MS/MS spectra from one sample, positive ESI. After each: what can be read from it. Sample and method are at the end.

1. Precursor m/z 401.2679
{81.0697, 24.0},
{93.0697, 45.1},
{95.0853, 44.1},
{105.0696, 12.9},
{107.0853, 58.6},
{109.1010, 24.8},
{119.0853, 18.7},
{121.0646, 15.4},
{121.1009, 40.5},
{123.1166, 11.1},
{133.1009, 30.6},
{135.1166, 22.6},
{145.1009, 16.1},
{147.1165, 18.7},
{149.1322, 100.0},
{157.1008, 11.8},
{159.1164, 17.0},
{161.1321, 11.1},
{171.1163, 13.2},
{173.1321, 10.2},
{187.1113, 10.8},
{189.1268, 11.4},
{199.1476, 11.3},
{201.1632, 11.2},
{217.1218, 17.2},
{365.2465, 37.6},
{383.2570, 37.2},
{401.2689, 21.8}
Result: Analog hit: terpestacin | CC1=CCC2(C)C(=O)C(O)=C(C(C)CO)C2CC=C(C)C(O)CCC(C)=CCC1 | [M+H-H2O]+ | delta +15.9949 | +O. That gives C25H37O4+. The formula is firmer than the structure. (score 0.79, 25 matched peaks). RT 4.1 min.
Peak assignments: 401.2689 precursor | 383.2570 C25H35O3+ | 365.2465 C25H33O2+ | 201.1632 C15H21+ | 189.1268 C13H17O+ | 173.1321 C13H17+ | 161.1321 C12H17+ | 159.1164 C12H15+ | 157.1008 C12H13+ | 149.1322 C11H17+ | 147.1165 C11H15+ | 145.1009 C11H13+ | 135.1166 C10H15+ | 133.1009 C10H13+ | 123.1166 C9H15+ | 121.0646 C8H9O+ | 119.0853 C9H11+ | 109.1010 C8H13+ | 107.0853 C8H11+ | 105.0696 C8H9+ | 95.0853 C7H11+ | 93.0697 C7H9+ | 81.0697 C6H9+

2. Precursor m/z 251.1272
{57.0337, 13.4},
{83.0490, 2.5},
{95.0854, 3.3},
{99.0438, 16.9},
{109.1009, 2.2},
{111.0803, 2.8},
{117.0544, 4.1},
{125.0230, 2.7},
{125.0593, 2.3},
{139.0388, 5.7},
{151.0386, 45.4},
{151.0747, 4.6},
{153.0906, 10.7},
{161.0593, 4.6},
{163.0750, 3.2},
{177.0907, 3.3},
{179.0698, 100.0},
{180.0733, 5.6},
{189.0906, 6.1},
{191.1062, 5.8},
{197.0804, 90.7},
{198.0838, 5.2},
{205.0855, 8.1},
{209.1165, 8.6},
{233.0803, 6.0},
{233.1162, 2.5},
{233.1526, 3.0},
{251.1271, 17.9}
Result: Ion C14H19O4+, likely [M+H]+ of C14H18O4; structure open. Confidence 0.85. RT 4.1 min.
Peak assignments: 251.1271 precursor | 209.1165 C12H17O3+ | 205.0855 C12H13O3+ | 197.0804 C10H13O4+ | 191.1062 C12H15O2+ | 189.0906 C12H13O2+ | 179.0698 C10H11O3+ | 161.0593 C10H9O2+ | 153.0906 C9H13O2+ | 151.0747 C9H11O2+ | 151.0386 C8H7O3+ | 139.0388 C7H7O3+ | 117.0544 C5H9O3+ | 99.0438 C5H7O2+ | 57.0337 C3H5O+

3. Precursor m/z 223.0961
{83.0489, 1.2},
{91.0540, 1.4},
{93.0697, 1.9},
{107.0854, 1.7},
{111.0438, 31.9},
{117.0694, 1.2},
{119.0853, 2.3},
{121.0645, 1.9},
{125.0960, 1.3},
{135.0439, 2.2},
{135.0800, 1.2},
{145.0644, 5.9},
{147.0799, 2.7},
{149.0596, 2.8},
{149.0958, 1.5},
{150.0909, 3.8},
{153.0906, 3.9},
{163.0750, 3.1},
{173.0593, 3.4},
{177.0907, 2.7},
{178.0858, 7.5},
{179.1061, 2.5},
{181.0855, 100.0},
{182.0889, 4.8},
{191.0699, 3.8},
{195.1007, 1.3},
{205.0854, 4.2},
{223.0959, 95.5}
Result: The ion is C12H15O4+. Confidence 1.00. RT 4.1 min.
Peak assignments: 223.0959 precursor | 205.0854 C12H13O3+ | 181.0855 C10H13O3+ | 145.0644 C10H9O+ | 111.0438 C6H7O2+

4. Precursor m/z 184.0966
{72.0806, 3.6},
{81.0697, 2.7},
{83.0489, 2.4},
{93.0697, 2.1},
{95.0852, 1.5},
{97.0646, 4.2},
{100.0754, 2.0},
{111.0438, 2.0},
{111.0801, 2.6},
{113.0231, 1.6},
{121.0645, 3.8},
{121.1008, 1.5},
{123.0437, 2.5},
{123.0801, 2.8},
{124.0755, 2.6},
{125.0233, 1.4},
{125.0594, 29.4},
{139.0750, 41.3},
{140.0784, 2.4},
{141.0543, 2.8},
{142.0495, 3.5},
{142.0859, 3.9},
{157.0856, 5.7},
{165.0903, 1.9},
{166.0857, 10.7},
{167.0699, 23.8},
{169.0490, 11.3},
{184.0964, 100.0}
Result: Ion C9H14NO3+, likely [M+H]+ of C9H13NO3; structure open. Confidence 0.91. RT 4.2 min.
Peak assignments: 184.0964 precursor | 167.0699 C9H11O3+ | 166.0857 C9H12NO2+ | 157.0856 C8H13O3+ | 142.0859 C7H12NO2+ | 142.0495 C6H8NO3+ | 141.0543 C7H9O3+ | 139.0750 C8H11O2+ | 125.0594 C7H9O2+ | 124.0755 C7H10NO+ | 123.0801 C8H11O+ | 123.0437 C7H7O2+ | 121.0645 C8H9O+ | 111.0801 C7H11O+ | 111.0438 C6H7O2+ | 100.0754 C5H10NO+ | 97.0646 C6H9O+ | 93.0697 C7H9+ | 83.0489 C5H7O+ | 81.0697 C6H9+ | 72.0806 C4H10N+
Ranked candidates for C9H13NO3 [M+H]+: 3-Aipta, CC(=O)C1=C(O)C(C(C)C)NC1=O, p=15% | something else, p=85%

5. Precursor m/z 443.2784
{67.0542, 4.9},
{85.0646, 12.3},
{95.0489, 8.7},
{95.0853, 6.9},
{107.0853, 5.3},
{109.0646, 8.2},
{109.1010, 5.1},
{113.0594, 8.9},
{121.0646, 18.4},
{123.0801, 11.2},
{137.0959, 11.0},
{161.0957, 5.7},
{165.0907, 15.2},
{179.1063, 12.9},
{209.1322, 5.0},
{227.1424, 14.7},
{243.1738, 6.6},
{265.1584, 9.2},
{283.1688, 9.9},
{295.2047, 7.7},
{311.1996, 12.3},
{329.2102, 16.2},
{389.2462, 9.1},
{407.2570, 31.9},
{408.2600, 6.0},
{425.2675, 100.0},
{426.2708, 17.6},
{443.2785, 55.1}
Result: The ion is C27H39O5+. Confidence 1.00. RT 4.2 min.
Peak assignments: 443.2785 precursor | 425.2675 C27H37O4+ | 407.2570 C27H35O3+ | 389.2462 C27H33O2+ | 329.2102 C21H29O3+ | 311.1996 C21H27O2+ | 295.2047 C21H27O+ | 283.1688 C19H23O2+ | 265.1584 C19H21O+ | 243.1738 C17H23O+ | 227.1424 C16H19O+ | 209.1322 C16H17+ | 179.1063 C11H15O2+ | 165.0907 C10H13O2+ | 161.0957 C11H13O+ | 137.0959 C9H13O+ | 123.0801 C8H11O+ | 121.0646 C8H9O+ | 113.0594 C6H9O2+ | 109.1010 C8H13+ | 109.0646 C7H9O+ | 107.0853 C8H11+ | 95.0853 C7H11+ | 95.0489 C6H7O+ | 85.0646 C5H9O+ | 67.0542 C5H7+

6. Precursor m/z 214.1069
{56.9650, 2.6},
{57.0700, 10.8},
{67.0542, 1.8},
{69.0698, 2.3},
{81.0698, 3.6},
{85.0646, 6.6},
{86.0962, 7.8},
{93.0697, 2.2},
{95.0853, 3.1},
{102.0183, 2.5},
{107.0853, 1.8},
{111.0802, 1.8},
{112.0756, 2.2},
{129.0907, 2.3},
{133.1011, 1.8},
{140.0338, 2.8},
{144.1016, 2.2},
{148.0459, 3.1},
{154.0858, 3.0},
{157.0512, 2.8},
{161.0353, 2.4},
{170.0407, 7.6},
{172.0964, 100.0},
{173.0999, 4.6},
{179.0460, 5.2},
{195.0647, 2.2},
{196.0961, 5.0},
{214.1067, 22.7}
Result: The ion is C10H16NO4+. Confidence 0.95. RT 4.2 min.
Peak assignments: 214.1067 precursor | 196.0961 C10H14NO3+ | 172.0964 C8H14NO3+ | 86.0962 C5H12N+ | 85.0646 C5H9O+ | 57.0700 C4H9+

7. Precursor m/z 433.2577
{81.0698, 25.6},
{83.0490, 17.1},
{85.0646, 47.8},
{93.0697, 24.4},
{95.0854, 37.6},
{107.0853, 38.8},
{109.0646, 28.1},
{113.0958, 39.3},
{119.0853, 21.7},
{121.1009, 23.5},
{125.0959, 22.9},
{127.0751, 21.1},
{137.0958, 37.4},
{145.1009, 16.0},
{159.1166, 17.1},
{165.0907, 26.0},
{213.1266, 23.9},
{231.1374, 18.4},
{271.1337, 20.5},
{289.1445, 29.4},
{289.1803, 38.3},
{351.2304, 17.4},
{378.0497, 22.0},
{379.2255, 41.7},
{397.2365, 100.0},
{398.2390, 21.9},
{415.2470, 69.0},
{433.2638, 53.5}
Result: Unassigned. RT 4.2 min.

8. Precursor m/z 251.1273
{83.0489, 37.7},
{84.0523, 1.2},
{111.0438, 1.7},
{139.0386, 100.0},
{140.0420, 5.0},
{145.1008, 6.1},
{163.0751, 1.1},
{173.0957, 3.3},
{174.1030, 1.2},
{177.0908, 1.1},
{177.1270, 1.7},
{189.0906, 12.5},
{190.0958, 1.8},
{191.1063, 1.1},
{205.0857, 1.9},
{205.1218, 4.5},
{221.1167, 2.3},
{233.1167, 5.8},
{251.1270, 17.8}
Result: The ion is C14H19O4+. Confidence 1.00. RT 4.2 min.
Peak assignments: 251.1270 precursor | 233.1167 C14H17O3+ | 205.1218 C13H17O2+ | 189.0906 C12H13O2+ | 145.1008 C11H13+ | 139.0386 C7H7O3+ | 83.0489 C5H7O+

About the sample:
Species: Alternaria
Mass spectrometer: Q Exactive
Preparation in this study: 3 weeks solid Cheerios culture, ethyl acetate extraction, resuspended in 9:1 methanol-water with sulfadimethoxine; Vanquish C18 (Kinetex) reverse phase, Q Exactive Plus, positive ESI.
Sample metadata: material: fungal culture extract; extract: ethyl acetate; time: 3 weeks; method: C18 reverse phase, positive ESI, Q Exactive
Title: Chemical and Genetic Fungal Diversity
Tags: LCMS, ALTERNARIA
